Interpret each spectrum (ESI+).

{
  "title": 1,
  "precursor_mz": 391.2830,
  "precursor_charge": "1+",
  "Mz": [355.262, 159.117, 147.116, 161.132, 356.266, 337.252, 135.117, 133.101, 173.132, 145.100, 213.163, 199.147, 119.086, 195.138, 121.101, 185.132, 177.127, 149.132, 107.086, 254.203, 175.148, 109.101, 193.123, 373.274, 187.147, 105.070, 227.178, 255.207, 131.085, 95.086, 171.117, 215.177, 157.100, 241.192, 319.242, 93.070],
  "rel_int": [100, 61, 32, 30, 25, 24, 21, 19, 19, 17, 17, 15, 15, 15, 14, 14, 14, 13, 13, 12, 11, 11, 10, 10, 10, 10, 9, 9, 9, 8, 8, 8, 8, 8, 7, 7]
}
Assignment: Likely formula C24H38O4 ([M+H]+, ion C24H39O4+). Likely class: Steroids and steroid derivatives. (p = 0.81). tR 317 s.
Assigned peaks: 373.274 C24H37O3+; 355.262 C24H35O2+; 337.252 C24H33O+; 319.242 C24H31+; 241.192 C18H25+; 227.178 C17H23+; 215.177 C16H23+; 213.163 C16H21+; 199.147 C15H19+; 195.138 C12H19O2+; 193.123 C12H17O2+; 187.147 C14H19+; 185.132 C14H17+; 177.127 C12H17O+; 175.148 C13H19+; 173.132 C13H17+; 171.117 C13H15+; 161.132 C12H17+; 159.117 C12H15+; 157.100 C12H13+; 149.132 C11H17+; 147.116 C11H15+; 145.100 C11H13+; 135.117 C10H15+; 133.101 C10H13+; 131.085 C10H11+; 121.101 C9H13+; 119.086 C9H11+; 109.101 C8H13+; 107.086 C8H11+; 105.070 C8H9+; 95.086 C7H11+; 93.070 C7H9+
Possible structures (probability): 0.16 CC(CCC(=O)O)C1CCC2C3CC(=O)C4CC(O)CCC4(C)C3CCC12C as [M+H]+; 0.06 3beta,7beta-Dihydroxychol-5-en-24-oic Acid, CC(CCC(=O)O)C1CCC2C3C(O)C=C4CC(O)CCC4(C)C3CCC12C as [M+H]+; 0.04 Muricholic acid, CC(CCC(=O)O)C1CCC2C3C(O)C(O)C4CC(O)CCC4(C)C3CCC12C as [M+H-H2O]+; 0.04 12alpha-hydroxy-3-oxo-5beta-cholan-24-oate, CC(CCC(=O)O)C1CCC2C3CCC4CC(=O)CCC4(C)C3CC(O)C12C as [M+H]+; 0.70 not listed

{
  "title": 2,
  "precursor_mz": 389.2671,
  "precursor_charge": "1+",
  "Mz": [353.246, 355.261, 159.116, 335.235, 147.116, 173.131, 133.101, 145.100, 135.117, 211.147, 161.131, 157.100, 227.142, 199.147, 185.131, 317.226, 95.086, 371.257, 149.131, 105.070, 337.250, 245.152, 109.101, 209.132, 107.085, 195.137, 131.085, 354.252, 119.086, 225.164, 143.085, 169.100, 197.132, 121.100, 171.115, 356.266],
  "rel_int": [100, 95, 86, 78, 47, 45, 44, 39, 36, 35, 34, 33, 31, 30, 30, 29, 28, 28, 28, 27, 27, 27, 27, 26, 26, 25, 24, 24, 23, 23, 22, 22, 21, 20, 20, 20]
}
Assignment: The ion is C24H37O4+. Likely class: Steroids and steroid derivatives. (p = 1.00). tR 321 s.
Assigned peaks: 371.257 C24H35O3+; 353.246 C24H33O2+; 335.235 C24H31O+; 317.226 C24H29+; 245.152 C16H21O2+; 227.142 C16H19O+; 225.164 C17H21+; 211.147 C16H19+; 209.132 C16H17+; 199.147 C15H19+; 197.132 C15H17+; 195.137 C12H19O2+; 185.131 C14H17+; 173.131 C13H17+; 171.115 C13H15+; 169.100 C13H13+; 161.131 C12H17+; 159.116 C12H15+; 157.100 C12H13+; 149.131 C11H17+; 147.116 C11H15+; 145.100 C11H13+; 143.085 C11H11+; 135.117 C10H15+; 133.101 C10H13+; 131.085 C10H11+; 121.100 C9H13+; 119.086 C9H11+; 109.101 C8H13+; 107.085 C8H11+; 105.070 C8H9+; 95.086 C7H11+

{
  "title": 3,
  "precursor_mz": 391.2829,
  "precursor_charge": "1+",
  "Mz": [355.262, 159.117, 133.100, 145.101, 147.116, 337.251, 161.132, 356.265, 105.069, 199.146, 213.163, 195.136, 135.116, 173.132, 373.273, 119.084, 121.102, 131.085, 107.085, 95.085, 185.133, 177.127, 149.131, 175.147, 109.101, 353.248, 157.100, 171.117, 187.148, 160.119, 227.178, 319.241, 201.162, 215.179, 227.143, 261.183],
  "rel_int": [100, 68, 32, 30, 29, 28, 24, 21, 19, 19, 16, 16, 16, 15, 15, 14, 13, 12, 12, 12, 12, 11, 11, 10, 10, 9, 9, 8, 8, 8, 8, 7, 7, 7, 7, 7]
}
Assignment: Likely formula C24H38O4 ([M+H]+, ion C24H39O4+). Likely class: Steroids and steroid derivatives. (p = 0.81). tR 326 s.
Assigned peaks: 373.273 C24H37O3+; 355.262 C24H35O2+; 337.251 C24H33O+; 319.241 C24H31+; 261.183 C17H25O2+; 227.178 C17H23+; 215.179 C16H23+; 213.163 C16H21+; 201.162 C15H21+; 199.146 C15H19+; 195.136 C12H19O2+; 187.148 C14H19+; 185.133 C14H17+; 177.127 C12H17O+; 175.147 C13H19+; 173.132 C13H17+; 171.117 C13H15+; 161.132 C12H17+; 159.117 C12H15+; 157.100 C12H13+; 149.131 C11H17+; 147.116 C11H15+; 145.101 C11H13+; 135.116 C10H15+; 133.100 C10H13+; 131.085 C10H11+; 121.102 C9H13+; 119.084 C9H11+; 109.101 C8H13+; 107.085 C8H11+; 105.069 C8H9+; 95.085 C7H11+
Possible structures (probability): 0.16 CC(CCC(=O)O)C1CCC2C3CC(=O)C4CC(O)CCC4(C)C3CCC12C as [M+H]+; 0.06 3beta,7beta-Dihydroxychol-5-en-24-oic Acid, CC(CCC(=O)O)C1CCC2C3C(O)C=C4CC(O)CCC4(C)C3CCC12C as [M+H]+; 0.04 Muricholic acid, CC(CCC(=O)O)C1CCC2C3C(O)C(O)C4CC(O)CCC4(C)C3CCC12C as [M+H-H2O]+; 0.04 12alpha-hydroxy-3-oxo-5beta-cholan-24-oate, CC(CCC(=O)O)C1CCC2C3CCC4CC(=O)CCC4(C)C3CC(O)C12C as [M+H]+; 0.70 not listed

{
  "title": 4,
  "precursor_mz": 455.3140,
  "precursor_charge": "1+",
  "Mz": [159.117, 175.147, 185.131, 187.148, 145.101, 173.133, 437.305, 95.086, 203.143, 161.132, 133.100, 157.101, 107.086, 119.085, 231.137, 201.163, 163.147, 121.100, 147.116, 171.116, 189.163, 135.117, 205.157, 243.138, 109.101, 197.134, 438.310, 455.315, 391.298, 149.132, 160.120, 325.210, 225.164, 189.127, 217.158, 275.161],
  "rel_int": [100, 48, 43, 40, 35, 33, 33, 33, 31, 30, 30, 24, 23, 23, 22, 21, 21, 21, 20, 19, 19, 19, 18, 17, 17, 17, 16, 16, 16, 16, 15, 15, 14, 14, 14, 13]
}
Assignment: The ion is C29H43O4+. (p = 0.99). tR 336 s.
Assigned peaks: 455.315 C29H43O4+ (precursor); 437.305 C29H41O3+; 391.298 C28H39O+; 275.161 C17H23O3+; 243.138 C16H19O2+; 231.137 C15H19O2+; 225.164 C17H21+; 217.158 C15H21O+; 205.157 C14H21O+; 203.143 C14H19O+; 201.163 C15H21+; 197.134 C15H17+; 189.163 C14H21+; 189.127 C13H17O+; 187.148 C14H19+; 185.131 C14H17+; 175.147 C13H19+; 173.133 C13H17+; 171.116 C13H15+; 163.147 C12H19+; 161.132 C12H17+; 159.117 C12H15+; 157.101 C12H13+; 149.132 C11H17+; 147.116 C11H15+; 145.101 C11H13+; 135.117 C10H15+; 133.100 C10H13+; 121.100 C9H13+; 119.085 C9H11+; 109.101 C8H13+; 107.086 C8H11+; 95.086 C7H11+

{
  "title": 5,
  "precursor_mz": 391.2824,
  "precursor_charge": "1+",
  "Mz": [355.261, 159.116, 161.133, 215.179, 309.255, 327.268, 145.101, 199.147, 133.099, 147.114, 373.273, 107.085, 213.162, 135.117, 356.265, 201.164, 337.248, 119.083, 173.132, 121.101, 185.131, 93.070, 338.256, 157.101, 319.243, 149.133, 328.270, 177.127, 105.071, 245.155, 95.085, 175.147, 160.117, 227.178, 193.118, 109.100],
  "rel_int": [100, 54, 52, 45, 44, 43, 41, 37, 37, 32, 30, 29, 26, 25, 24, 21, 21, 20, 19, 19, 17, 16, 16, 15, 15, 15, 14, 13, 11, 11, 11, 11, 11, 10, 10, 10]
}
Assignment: Likely formula C24H38O4 ([M+H]+, ion C24H39O4+). Likely class: Steroids and steroid derivatives. (p = 0.79). tR 356 s.
Assigned peaks: 373.273 C24H37O3+; 355.261 C24H35O2+; 337.248 C24H33O+; 327.268 C23H35O+; 319.243 C24H31+; 309.255 C23H33+; 245.155 C16H21O2+; 227.178 C17H23+; 215.179 C16H23+; 213.162 C16H21+; 201.164 C15H21+; 199.147 C15H19+; 185.131 C14H17+; 177.127 C12H17O+; 175.147 C13H19+; 173.132 C13H17+; 161.133 C12H17+; 159.116 C12H15+; 157.101 C12H13+; 149.133 C11H17+; 145.101 C11H13+; 135.117 C10H15+; 133.099 C10H13+; 121.101 C9H13+; 109.100 C8H13+; 107.085 C8H11+; 105.071 C8H9+; 95.085 C7H11+; 93.070 C7H9+
Possible structures (probability): 0.16 CC(CCC(=O)O)C1CCC2C3CC(=O)C4CC(O)CCC4(C)C3CCC12C as [M+H]+; 0.06 3beta,7beta-Dihydroxychol-5-en-24-oic Acid, CC(CCC(=O)O)C1CCC2C3C(O)C=C4CC(O)CCC4(C)C3CCC12C as [M+H]+; 0.04 Muricholic acid, CC(CCC(=O)O)C1CCC2C3C(O)C(O)C4CC(O)CCC4(C)C3CCC12C as [M+H-H2O]+; 0.04 12alpha-hydroxy-3-oxo-5beta-cholan-24-oate, CC(CCC(=O)O)C1CCC2C3CCC4CC(=O)CCC4(C)C3CC(O)C12C as [M+H]+; 0.70 not listed

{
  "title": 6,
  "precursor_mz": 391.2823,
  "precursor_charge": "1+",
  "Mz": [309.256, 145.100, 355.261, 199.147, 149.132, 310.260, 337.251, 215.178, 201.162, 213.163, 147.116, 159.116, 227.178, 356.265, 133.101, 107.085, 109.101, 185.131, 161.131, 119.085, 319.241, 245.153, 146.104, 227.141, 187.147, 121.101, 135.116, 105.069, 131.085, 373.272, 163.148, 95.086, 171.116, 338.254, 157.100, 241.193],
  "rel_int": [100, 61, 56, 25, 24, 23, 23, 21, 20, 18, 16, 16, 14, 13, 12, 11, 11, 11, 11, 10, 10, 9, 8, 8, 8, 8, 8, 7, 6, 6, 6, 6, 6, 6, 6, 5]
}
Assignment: [M+H]+ of 12-Ketolithocholic acid (C24H38O4); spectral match. CC(CCC(=O)O)C1CCC2C3CCC4CC(O)CCC4(C)C3CC(=O)C12C. Compound class: Lipids and lipid-like molecules / Steroids and steroid derivatives. tR 365 s.
Assigned peaks: 373.272 C24H37O3+; 355.261 C24H35O2+; 337.251 C24H33O+; 319.241 C24H31+; 309.256 C23H33+; 245.153 C16H21O2+; 241.193 C18H25+; 227.178 C17H23+; 215.178 C16H23+; 213.163 C16H21+; 201.162 C15H21+; 199.147 C15H19+; 187.147 C14H19+; 185.131 C14H17+; 171.116 C13H15+; 163.148 C12H19+; 161.131 C12H17+; 159.116 C12H15+; 157.100 C12H13+; 149.132 C11H17+; 147.116 C11H15+; 145.100 C11H13+; 135.116 C10H15+; 133.101 C10H13+; 131.085 C10H11+; 121.101 C9H13+; 119.085 C9H11+; 109.101 C8H13+; 107.085 C8H11+; 105.069 C8H9+; 95.086 C7H11+

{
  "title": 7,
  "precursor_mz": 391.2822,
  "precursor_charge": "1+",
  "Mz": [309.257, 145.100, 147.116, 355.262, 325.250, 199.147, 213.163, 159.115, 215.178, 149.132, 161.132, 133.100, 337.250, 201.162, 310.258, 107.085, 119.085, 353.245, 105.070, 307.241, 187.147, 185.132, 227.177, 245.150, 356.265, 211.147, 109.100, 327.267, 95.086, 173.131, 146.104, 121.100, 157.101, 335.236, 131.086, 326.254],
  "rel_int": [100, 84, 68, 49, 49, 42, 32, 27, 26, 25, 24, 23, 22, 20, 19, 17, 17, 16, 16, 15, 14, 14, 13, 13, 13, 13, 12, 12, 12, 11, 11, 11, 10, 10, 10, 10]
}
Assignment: [M+H]+, C24H38O4, CC(CCC(=O)O)C1CCC2C3CCC4CC(O)CCC4(C)C3CC(=O)C12C, 12-Ketolithocholic acid [level 2]. Class: Lipids and lipid-like molecules / Steroids and steroid derivatives. tR 370 s.
Assigned peaks: 355.262 C24H35O2+; 337.250 C24H33O+; 327.267 C23H35O+; 309.257 C23H33+; 227.177 C17H23+; 215.178 C16H23+; 213.163 C16H21+; 201.162 C15H21+; 199.147 C15H19+; 187.147 C14H19+; 185.132 C14H17+; 173.131 C13H17+; 161.132 C12H17+; 159.115 C12H15+; 157.101 C12H13+; 149.132 C11H17+; 147.116 C11H15+; 145.100 C11H13+; 133.100 C10H13+; 131.086 C10H11+; 121.100 C9H13+; 119.085 C9H11+; 109.100 C8H13+; 107.085 C8H11+; 105.070 C8H9+; 95.086 C7H11+

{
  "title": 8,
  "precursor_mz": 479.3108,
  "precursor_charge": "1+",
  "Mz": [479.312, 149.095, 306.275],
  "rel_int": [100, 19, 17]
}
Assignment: The ion is C29H44NaO4+. Another ion of the same compound would help confirm this. (p = 0.98). tR 404 s.

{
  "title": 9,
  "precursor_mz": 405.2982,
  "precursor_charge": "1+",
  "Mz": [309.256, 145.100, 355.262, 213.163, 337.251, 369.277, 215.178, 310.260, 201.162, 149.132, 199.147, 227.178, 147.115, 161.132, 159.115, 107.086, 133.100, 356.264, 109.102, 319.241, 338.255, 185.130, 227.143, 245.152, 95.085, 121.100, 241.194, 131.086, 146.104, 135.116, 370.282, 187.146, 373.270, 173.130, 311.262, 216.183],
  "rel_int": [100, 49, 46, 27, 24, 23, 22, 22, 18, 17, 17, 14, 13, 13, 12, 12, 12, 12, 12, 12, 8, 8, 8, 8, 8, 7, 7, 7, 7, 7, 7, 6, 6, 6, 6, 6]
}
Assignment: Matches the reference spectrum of methyl (3alpha)-3-hydroxy-12-oxocholan-24-oate. Formula C25H40O4, ion [M+H]+, structure C(CC(C)C1CCC2C3CCC4CC(O)CCC4(C)C3CC(=O)C12C)C(=O)OC. (Lipids and lipid-like molecules / Steroids and steroid derivatives). tR 421 s.
Assigned peaks: 373.270 C24H37O3+; 369.277 C25H37O2+; 355.262 C24H35O2+; 337.251 C24H33O+; 319.241 C24H31+; 309.256 C23H33+; 245.152 C16H21O2+; 241.194 C18H25+; 227.178 C17H23+; 215.178 C16H23+; 213.163 C16H21+; 201.162 C15H21+; 199.147 C15H19+; 187.146 C14H19+; 185.130 C14H17+; 161.132 C12H17+; 159.115 C12H15+; 149.132 C11H17+; 147.115 C11H15+; 145.100 C11H13+; 135.116 C10H15+; 133.100 C10H13+; 131.086 C10H11+; 121.100 C9H13+; 109.102 C8H13+; 107.086 C8H11+; 95.085 C7H11+

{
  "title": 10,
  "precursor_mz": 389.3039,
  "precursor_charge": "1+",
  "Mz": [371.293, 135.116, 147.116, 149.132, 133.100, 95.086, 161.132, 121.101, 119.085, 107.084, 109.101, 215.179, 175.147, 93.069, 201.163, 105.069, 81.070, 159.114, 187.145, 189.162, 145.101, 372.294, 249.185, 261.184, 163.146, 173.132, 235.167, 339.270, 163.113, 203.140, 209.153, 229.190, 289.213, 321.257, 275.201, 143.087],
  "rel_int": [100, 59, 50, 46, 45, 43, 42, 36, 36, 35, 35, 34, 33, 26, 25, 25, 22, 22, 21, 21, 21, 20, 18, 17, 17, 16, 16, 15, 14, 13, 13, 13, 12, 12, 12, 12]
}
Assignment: The ion is C25H41O3+. Likely class: Steroids and steroid derivatives. (p = 1.00). tR 441 s.
Assigned peaks: 371.293 C25H39O2+; 339.270 C24H35O+; 321.257 C24H33+; 289.213 C19H29O2+; 275.201 C18H27O2+; 261.184 C17H25O2+; 249.185 C16H25O2+; 235.167 C15H23O2+; 215.179 C16H23+; 209.153 C13H21O2+; 201.163 C15H21+; 189.162 C14H21+; 175.147 C13H19+; 173.132 C13H17+; 163.113 C11H15O+; 161.132 C12H17+; 149.132 C11H17+; 147.116 C11H15+; 145.101 C11H13+; 143.087 C11H11+; 135.116 C10H15+; 133.100 C10H13+; 121.101 C9H13+; 119.085 C9H11+; 109.101 C8H13+; 107.084 C8H11+; 105.069 C8H9+; 95.086 C7H11+; 93.069 C7H9+; 81.070 C6H9+
Possible structures for C25H42O4 [M+H-H2O]+ (probability): 0.23 Methyl Deoxycholate, COC(=O)CCC(C)C1CCC2C3CCC4CC(O)CCC4(C)C3CC(O)C12C; 0.03 COC1CCC2(C)C(CCC3C2CC(O)C2(C)C(C(C)CCC(=O)O)CCC32)C1; 0.74 not listed

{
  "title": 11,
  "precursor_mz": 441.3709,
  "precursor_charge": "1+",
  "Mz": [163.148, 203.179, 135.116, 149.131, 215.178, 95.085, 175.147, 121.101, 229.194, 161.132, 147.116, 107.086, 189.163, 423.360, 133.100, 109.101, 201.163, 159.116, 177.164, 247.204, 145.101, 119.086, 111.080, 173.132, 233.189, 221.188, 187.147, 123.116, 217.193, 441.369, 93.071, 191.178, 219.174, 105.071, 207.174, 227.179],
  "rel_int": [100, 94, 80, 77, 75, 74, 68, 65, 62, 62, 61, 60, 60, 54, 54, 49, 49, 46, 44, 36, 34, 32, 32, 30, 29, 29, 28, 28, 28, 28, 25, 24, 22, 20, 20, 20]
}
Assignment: [M+H]+ of Soyaspongenol C (C30H48O2); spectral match. CC1(C)C=CC2(C)CCC3(C)C(=CCC4C5(C)CCC(O)C(C)(CO)C5CCC43C)C2C1. Compound class: Prenol lipids. tR 455 s.
Assigned peaks: 441.369 C30H49O2+ (precursor); 423.360 C30H47O+; 247.204 C17H27O+; 233.189 C16H25O+; 229.194 C17H25+; 227.179 C17H23+; 221.188 C15H25O+; 219.174 C15H23O+; 217.193 C16H25+; 215.178 C16H23+; 203.179 C15H23+; 201.163 C15H21+; 191.178 C14H23+; 189.163 C14H21+; 187.147 C14H19+; 177.164 C13H21+; 175.147 C13H19+; 173.132 C13H17+; 163.148 C12H19+; 161.132 C12H17+; 159.116 C12H15+; 149.131 C11H17+; 147.116 C11H15+; 145.101 C11H13+; 135.116 C10H15+; 133.100 C10H13+; 123.116 C9H15+; 121.101 C9H13+; 119.086 C9H11+; 111.080 C7H11O+; 109.101 C8H13+; 107.086 C8H11+; 105.071 C8H9+; 95.085 C7H11+; 93.071 C7H9+

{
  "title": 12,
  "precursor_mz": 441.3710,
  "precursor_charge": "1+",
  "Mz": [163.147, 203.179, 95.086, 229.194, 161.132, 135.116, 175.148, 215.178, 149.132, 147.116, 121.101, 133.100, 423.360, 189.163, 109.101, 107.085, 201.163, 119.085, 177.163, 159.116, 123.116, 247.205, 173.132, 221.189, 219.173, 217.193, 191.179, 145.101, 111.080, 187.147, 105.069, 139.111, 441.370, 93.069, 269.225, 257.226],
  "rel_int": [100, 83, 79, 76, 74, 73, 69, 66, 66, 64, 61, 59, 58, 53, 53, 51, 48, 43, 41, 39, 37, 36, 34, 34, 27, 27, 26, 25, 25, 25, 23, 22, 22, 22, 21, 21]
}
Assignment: Neutral formula C30H48O2 ([M+H]+); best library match Soyaspongenol C, SMILES CC1(C)C=CC2(C)CCC3(C)C(=CCC4C5(C)CCC(O)C(C)(CO)C5CCC43C)C2C1. Belongs to Lipids and lipid-like molecules / Prenol lipids. tR 457 s.
Assigned peaks: 441.370 C30H49O2+ (precursor); 423.360 C30H47O+; 269.225 C20H29+; 257.226 C19H29+; 247.205 C17H27O+; 229.194 C17H25+; 221.189 C15H25O+; 219.173 C15H23O+; 217.193 C16H25+; 215.178 C16H23+; 203.179 C15H23+; 201.163 C15H21+; 191.179 C14H23+; 189.163 C14H21+; 187.147 C14H19+; 177.163 C13H21+; 175.148 C13H19+; 173.132 C13H17+; 163.147 C12H19+; 161.132 C12H17+; 159.116 C12H15+; 149.132 C11H17+; 147.116 C11H15+; 145.101 C11H13+; 135.116 C10H15+; 133.100 C10H13+; 123.116 C9H15+; 121.101 C9H13+; 119.085 C9H11+; 111.080 C7H11O+; 109.101 C8H13+; 107.085 C8H11+; 105.069 C8H9+; 95.086 C7H11+; 93.069 C7H9+

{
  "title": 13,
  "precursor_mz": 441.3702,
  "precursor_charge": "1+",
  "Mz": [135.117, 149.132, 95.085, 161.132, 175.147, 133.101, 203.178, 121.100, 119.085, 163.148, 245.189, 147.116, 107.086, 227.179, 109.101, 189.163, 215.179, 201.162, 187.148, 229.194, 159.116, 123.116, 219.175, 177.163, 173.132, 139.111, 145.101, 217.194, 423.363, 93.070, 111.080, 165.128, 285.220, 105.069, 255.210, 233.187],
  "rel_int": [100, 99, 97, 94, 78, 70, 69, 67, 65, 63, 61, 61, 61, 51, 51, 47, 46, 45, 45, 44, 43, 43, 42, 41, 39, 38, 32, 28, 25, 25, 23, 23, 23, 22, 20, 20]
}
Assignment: [M+H]+, C30H48O2, CC1(C)C=CC2(C)CCC3(C)C(=CCC4C5(C)CCC(O)C(C)(CO)C5CCC43C)C2C1, Soyaspongenol C [level 2]. Belongs to Lipids and lipid-like molecules / Prenol lipids. tR 467 s.
Assigned peaks: 423.363 C30H47O+; 255.210 C19H27+; 233.187 C16H25O+; 229.194 C17H25+; 227.179 C17H23+; 219.175 C15H23O+; 217.194 C16H25+; 215.179 C16H23+; 203.178 C15H23+; 201.162 C15H21+; 189.163 C14H21+; 187.148 C14H19+; 177.163 C13H21+; 175.147 C13H19+; 173.132 C13H17+; 163.148 C12H19+; 161.132 C12H17+; 159.116 C12H15+; 149.132 C11H17+; 147.116 C11H15+; 145.101 C11H13+; 135.117 C10H15+; 133.101 C10H13+; 123.116 C9H15+; 121.100 C9H13+; 119.085 C9H11+; 111.080 C7H11O+; 109.101 C8H13+; 107.086 C8H11+; 105.069 C8H9+; 95.085 C7H11+; 93.070 C7H9+

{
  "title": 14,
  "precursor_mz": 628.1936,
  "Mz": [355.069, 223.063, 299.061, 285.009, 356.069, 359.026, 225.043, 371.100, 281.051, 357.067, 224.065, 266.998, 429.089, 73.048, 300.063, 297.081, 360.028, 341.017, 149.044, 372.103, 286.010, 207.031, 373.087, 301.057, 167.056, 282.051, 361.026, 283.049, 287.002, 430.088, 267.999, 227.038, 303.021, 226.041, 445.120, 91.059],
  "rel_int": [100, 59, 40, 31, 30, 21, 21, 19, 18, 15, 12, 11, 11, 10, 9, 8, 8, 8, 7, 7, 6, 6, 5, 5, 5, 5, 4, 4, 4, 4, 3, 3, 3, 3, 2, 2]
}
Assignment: Unassigned. tR 558 s.

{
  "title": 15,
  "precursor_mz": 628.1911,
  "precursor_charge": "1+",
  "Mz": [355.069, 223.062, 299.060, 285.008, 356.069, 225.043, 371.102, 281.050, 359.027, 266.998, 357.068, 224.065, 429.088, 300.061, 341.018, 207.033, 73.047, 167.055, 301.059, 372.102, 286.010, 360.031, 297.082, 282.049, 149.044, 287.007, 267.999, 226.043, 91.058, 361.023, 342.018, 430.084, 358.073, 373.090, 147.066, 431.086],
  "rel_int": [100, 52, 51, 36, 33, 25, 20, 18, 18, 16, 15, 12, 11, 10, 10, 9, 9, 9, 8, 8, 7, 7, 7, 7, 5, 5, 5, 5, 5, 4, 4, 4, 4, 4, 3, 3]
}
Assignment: Level 4: C27H34NO16+. tR 559 s.
Assigned peaks: 429.088 C14H21O15+; 357.068 C11H17O13+; 341.018 C6H13O16+; 299.060 C9H15O11+; 297.082 C10H17O10+; 285.008 C7H9O12+; 281.050 C9H13O10+; 266.998 C7H7O11+; 167.055 C5H11O6+; 149.044 C5H9O5+

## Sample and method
Organism: Mus musculus
Instrument: maXis
Preparation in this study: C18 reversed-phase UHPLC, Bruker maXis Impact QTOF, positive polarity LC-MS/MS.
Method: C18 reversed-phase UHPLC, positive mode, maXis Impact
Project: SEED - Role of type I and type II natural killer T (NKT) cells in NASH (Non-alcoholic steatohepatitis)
